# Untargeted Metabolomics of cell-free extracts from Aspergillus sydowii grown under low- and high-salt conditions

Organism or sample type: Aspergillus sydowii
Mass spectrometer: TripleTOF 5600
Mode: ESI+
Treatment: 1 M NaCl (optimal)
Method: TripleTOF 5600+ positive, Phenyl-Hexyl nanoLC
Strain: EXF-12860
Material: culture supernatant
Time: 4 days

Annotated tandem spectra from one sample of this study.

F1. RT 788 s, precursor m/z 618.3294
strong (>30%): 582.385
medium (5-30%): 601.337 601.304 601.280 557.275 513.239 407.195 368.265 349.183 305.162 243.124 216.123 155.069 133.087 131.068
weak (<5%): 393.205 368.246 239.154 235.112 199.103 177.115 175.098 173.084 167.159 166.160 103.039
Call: Unknown.

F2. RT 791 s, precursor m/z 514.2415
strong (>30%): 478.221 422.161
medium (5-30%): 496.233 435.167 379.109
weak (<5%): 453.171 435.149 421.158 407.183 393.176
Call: Formula C25H29F2N7O3 ([M+H]+), rings plus double bonds: 14. No structure assigned.
Assigned peaks: 421.158: C22H19F2N6O+ (C3H11NO2 lost); 422.161: C22H21FN5O3+ (C3H9FN2 lost); 435.167: C24H21F2N4O2+ (CH9N3O lost); 478.221: C25H26F2N7O+ (2 H2O lost); 496.233: C25H28F2N7O2+ (H2O lost)

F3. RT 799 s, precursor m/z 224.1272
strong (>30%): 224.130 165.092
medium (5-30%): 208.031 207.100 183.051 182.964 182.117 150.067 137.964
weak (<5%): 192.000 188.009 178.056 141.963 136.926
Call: Ion formula C12H18NO3+; adduct and structure open. Likely class: Benzene and substituted derivatives. (p = 0.94).
Assigned peaks: 165.092: C10H13O2+ (C2H5NO lost); 182.117: C10H16NO2+ (C2H2O lost); 207.100: C12H15O3+ (NH3 lost); 224.130: C12H18NO3+ precursor

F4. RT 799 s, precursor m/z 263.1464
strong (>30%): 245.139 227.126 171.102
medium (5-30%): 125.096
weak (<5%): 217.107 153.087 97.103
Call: Likely formula C12H22O6 ([M+H]+, ion C12H23O6+). Likely class: Hydroxy acids and derivatives. (p = 0.95).
Assigned peaks: 125.096: C8H13O+; 171.102: C9H15O3+ (C3H8O3 lost); 227.126: C12H19O4+ (2 H2O lost); 245.139: C12H21O5+ (H2O lost)

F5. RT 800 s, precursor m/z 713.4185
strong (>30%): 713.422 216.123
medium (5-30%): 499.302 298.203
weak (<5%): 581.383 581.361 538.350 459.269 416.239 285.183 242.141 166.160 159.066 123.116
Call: Not annotated.

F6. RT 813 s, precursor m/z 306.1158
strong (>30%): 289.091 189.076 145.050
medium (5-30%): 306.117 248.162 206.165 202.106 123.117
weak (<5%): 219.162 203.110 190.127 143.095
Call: Likely formula C12H16O8 ([M+NH4]+, ion C12H20NO8+). Likely class: Carboxylic acids and derivatives. (p = 0.97).
Assigned peaks: 123.117: C9H15+; 145.050: C6H9O4+; 189.076: C8H13O5+; 202.106: C9H16NO4+; 289.091: C12H17O8+ (NH3 lost); 306.117: C12H20NO8+ precursor
Structure candidates for C12H16O8 [M+NH4]+, most likely first: 1,4,9,12-tetraoxacyclohexadecane-5,8,13,16-tetrone, O=C1CCC(=O)OCCOC(=O)CCC(=O)OCCO1 (0.12); CC1OC(=O)C(C)OC(=O)C(C)OC(=O)C(C)OC1=O (in silico) (0.04); something else (0.84)

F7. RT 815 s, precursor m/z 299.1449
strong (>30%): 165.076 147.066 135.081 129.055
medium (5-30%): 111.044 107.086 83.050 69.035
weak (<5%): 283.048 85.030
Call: Likely formula C15H22O6 ([M+H]+, ion C15H23O6+). (p = 0.93).
Assigned peaks: 69.035: C4H5O+; 83.050: C5H7O+; 85.030: C4H5O2+; 107.086: C8H11+; 111.044: C6H7O2+; 129.055: C6H9O3+; 135.081: C9H11O+; 147.066: C6H11O4+; 165.076: C6H13O5+
Structure candidates for C15H22O6 [M+H]+, most likely first: Cc1ccc(C2OC(CO)C(O)C(C(O)CO)O2)cc1C (0.07); CCC1(c2ccccc2)OC(C(O)CO)C(C(O)CO)O1 (0.03); something else (0.90)

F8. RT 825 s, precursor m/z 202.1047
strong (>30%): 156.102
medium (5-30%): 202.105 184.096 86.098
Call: Likely formula C9H15NO4 ([M+H]+, ion C9H16NO4+). Likely class: Carboxylic acids and derivatives. (p = 0.91).
Assigned peaks: 86.098: C5H12N+; 156.102: C8H14NO2+ (CH2O2 lost); 184.096: C9H14NO3+ (H2O lost); 202.105: C9H16NO4+ precursor

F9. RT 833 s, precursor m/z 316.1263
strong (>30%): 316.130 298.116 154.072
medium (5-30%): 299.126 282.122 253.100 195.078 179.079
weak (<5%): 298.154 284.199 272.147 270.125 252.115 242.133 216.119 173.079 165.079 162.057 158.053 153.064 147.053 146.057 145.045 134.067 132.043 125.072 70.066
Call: Likely formula C16H17N3O4 ([M+H]+, ion C16H18N3O4+). (p = 0.96).
Assigned peaks: 70.066: C4H8N+; 125.072: C6H9N2O+; 132.043: C8H6NO+; 195.078: C9H11N2O3+; 252.115: C15H14N3O+ (CH2O2 + H2O lost); 253.100: C15H13N2O2+ (CH5NO2 lost); 270.125: C15H16N3O2+ (CH2O2 lost); 298.116: C16H16N3O3+ (H2O lost); 316.130: C16H18N3O4+ precursor
Structure candidates for C16H17N3O4 [M+H]+, most likely first: Asperochramide D, O=C1NC(CC2(O)C(=O)Nc3ccccc32)C(=O)N2CCCC12 (0.11); something else (0.89)

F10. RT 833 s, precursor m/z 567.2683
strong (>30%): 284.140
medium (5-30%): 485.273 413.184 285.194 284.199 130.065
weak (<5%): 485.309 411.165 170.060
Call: Ion formula C32H35N6O4+; adduct and structure open. Likely class: Carboxylic acids and derivatives. (p = 1.00).
Assigned peaks: 130.065: C9H8N+; 170.060: C11H8NO+; 284.140: C16H18N3O2+; 413.184: C26H25N2O3+

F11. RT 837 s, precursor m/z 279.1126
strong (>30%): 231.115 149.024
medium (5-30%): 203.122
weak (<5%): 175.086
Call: Likely formula C14H18N2O2S ([M+H]+, ion C14H19N2O2S+). (p = 0.96).
Assigned peaks: 231.115: C13H15N2O2+ (CH4S lost)
Structure candidates for C14H18N2O2S [M+H]+, most likely first: 3-benzyl-6-(2-methylsulfanylethyl)piperazine-2,5-dione, CSCCC1NC(=O)C(Cc2ccccc2)NC1=O (in silico) (0.20); something else (0.80)

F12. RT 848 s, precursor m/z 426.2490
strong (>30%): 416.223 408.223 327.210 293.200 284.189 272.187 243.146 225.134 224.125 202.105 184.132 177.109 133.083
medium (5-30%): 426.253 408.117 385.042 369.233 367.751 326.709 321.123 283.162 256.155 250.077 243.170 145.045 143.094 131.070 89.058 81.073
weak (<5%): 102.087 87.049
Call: Unassigned.

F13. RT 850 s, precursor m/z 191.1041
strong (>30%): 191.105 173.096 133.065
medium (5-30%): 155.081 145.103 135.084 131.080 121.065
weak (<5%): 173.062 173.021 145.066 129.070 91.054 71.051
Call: Likely formula C12H14O2 ([M+H]+, ion C12H15O2+). (p = 0.96).
Assigned peaks: 91.054: C7H7+; 121.065: C8H9O+ (C4H6O lost); 129.070: C10H9+ (C2H6O2 lost); 133.065: C9H9O+ (C3H6O lost); 145.066: C10H9O+ (C2H6O lost); 145.103: C11H13+ (CH2O2 lost); 173.096: C12H13O+ (H2O lost); 191.105: C12H15O2+ precursor
Structure candidates for C12H14O2 [M+H]+, most likely first: 1-phenylhexane-1,5-dione, CC(=O)CCCC(=O)c1ccccc1 (0.13); something else (0.87)

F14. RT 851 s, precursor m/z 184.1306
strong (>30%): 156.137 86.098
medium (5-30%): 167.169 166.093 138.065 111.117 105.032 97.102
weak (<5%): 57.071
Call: Ion formula C10H18NO2+; adduct and structure open. (p = 1.00).
Assigned peaks: 86.098: C5H12N+ (C5H6O2 lost); 97.102: C7H13+ (C3H5NO2 lost); 111.117: C8H15+ (C2H3NO2 lost); 156.137: C9H18NO+ (CO lost)
Structure candidates for C10H19NO3 [M+H-H2O]+, most likely first: C4:0 N-Acyl Leucine, CCCC(=O)NC(CC(C)C)C(=O)O (0.07); N-butyryl-isoleucine, CCCC(=O)NC(C(=O)O)C(C)CC (0.04); something else (0.89)

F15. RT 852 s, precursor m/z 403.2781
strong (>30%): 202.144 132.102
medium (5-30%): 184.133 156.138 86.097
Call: Ion formula C20H39N2O6+; adduct and structure open. Likely class: Carboxylic acids and derivatives. (p = 1.00).
Assigned peaks: 86.097: C5H12N+; 132.102: C6H14NO2+; 156.138: C9H18NO+; 184.133: C10H18NO2+; 202.144: C10H20NO3+

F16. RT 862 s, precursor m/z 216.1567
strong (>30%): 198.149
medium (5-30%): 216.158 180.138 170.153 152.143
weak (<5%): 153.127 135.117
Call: Likely formula C11H21NO3 ([M+H]+, ion C11H22NO3+). (p = 0.96).
Assigned peaks: 135.117: C10H15+ (CH7NO3 lost); 152.143: C10H18N+ (CH2O2 + H2O lost); 153.127: C10H17O+ (CH5NO2 lost); 170.153: C10H20NO+ (CH2O2 lost); 180.138: C11H18NO+ (2 H2O lost); 198.149: C11H20NO2+ (H2O lost); 216.158: C11H22NO3+ precursor
Structure candidates for C11H21NO3 [M+H]+, most likely first: 11-amino-11-oxoundecanoic acid, NC(=O)CCCCCCCCCC(=O)O (in silico) (0.19); 11-amino-2-oxoundecanoic acid, NCCCCCCCCCC(=O)C(=O)O (0.03); something else (0.78)

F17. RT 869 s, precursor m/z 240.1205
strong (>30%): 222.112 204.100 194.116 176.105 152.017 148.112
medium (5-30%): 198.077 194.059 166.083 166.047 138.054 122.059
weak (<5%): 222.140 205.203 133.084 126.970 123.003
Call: Likely formula C12H17NO4 ([M+H]+, ion C12H18NO4+). (p = 0.96).
Assigned peaks: 122.059: C7H8NO+; 138.054: C7H8NO2+; 148.112: C10H14N+ (C2H4O4 lost); 194.116: C11H16NO2+ (CH2O2 lost); 198.077: C9H12NO4+ (C3H6 lost); 204.100: C12H14NO2+ (2 H2O lost); 222.112: C12H16NO3+ (H2O lost)

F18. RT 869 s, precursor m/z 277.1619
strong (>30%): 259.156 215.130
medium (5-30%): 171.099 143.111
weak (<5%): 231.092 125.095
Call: Likely formula C13H24O6 ([M+H]+, ion C13H25O6+). (p = 0.96).
Assigned peaks: 215.130: C11H19O4+ (C2H6O2 lost); 259.156: C13H23O5+ (H2O lost)
Structure candidates for C13H24O6 [M+H]+, most likely first: bis(2-hydroxyethyl) nonanedioate, O=C(CCCCCCCC(=O)OCCO)OCCO (0.48); 9-[2-(2-hydroxyethoxy)ethoxy]-9-oxononanoic acid, O=C(O)CCCCCCCC(=O)OCCOCCO (0.10); something else (0.42)
